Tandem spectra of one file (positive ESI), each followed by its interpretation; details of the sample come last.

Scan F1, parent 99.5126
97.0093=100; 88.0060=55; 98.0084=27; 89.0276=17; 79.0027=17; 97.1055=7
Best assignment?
Not annotated. Elutes at 10.0 min.

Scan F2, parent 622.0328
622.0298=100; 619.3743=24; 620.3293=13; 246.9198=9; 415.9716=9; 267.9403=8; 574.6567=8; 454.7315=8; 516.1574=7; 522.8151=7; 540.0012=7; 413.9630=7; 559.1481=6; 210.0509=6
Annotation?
Unassigned. Elutes at 10.1 min.

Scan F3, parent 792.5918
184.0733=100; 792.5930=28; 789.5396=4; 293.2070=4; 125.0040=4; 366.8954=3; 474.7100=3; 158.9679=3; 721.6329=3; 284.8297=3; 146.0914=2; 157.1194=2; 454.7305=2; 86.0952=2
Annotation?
ether phosphatidylcholine; PC O-38:6; C46H82NO7P; [M+H]+. Elutes at 11.1 min.
Fragment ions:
792.5930: precursor
184.0733: C5H15NO4P+

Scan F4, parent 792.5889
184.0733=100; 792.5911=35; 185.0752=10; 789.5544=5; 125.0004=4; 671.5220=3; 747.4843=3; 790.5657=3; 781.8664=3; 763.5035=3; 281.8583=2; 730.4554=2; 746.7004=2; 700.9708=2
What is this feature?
[M+H]+ of PC O-38:6, C46H82NO7P (rule-based lipid annotation). Elutes at 11.1 min.
Fragment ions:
792.5911: precursor
184.0733: C5H15NO4P+
125.0004: C2H6O4P+

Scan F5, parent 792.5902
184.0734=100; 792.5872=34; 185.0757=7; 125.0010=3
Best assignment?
[M+H]+ of PC O-38:6, C46H82NO7P (rule-based lipid annotation). Elutes at 11.3 min.
Fragment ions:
792.5872: precursor
184.0734: C5H15NO4P+

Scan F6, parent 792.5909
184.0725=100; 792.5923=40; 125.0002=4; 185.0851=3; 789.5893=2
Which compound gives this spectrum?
Level 3: PC O-38:6 | C46H82NO7P | [M+H]+. Elutes at 11.3 min.
Fragment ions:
792.5923: precursor
184.0725: C5H15NO4P+
125.0002: C2H6O4P+

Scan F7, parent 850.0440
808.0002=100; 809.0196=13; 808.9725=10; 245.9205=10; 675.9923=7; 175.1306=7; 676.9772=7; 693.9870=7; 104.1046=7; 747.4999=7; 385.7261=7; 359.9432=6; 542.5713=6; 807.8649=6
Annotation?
Not annotated. Elutes at 11.3 min.

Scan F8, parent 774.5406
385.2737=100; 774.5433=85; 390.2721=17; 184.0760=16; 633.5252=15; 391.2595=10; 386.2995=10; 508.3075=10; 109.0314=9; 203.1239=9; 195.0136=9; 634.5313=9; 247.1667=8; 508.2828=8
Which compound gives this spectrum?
Ion formula C45H77NO7P+; adduct and structure open. Likely class: Glycerophospholipids. (p = 0.91). Elutes at 11.3 min.
Fragment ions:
774.5433: precursor
634.5313: C39H73NO3P+
633.5252: C43H69O3+
508.2828: C27H43NO6P+
391.2595: C20H40O5P+
184.0760: C12H10NO+

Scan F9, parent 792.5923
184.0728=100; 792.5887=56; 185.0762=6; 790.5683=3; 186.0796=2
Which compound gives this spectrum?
Lipid: PC O-38:6 (C46H82NO7P, [M+H]+). Elutes at 11.3 min.
Fragment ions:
792.5887: precursor
184.0728: C5H15NO4P+

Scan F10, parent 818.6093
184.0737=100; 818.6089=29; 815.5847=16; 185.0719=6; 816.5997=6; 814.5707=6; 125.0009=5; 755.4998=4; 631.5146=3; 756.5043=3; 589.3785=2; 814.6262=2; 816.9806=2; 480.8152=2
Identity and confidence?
ether phosphatidylcholine; PC O-40:7; C48H84NO7P; [M+H]+. Sum composition; the individual chains are not resolved. Elutes at 11.5 min.
Fragment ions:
818.6089: precursor
184.0737: C5H15NO4P+
125.0009: C2H6O4P+

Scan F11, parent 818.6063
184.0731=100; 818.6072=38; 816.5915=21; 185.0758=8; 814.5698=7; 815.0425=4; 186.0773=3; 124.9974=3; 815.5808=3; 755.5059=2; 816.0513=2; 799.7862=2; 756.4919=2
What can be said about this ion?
[M+H]+ of PC O-40:7, C48H84NO7P (rule-based lipid annotation). Elutes at 12.0 min.
Fragment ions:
818.6072: precursor
184.0731: C5H15NO4P+

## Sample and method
Source: Mus musculus
MS platform: Bruker impact HD (Q-TOF)
Preparation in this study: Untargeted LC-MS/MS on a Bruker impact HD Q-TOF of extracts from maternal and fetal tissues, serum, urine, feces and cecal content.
Time: embryonic day 17.5
Material: urine
Dataset: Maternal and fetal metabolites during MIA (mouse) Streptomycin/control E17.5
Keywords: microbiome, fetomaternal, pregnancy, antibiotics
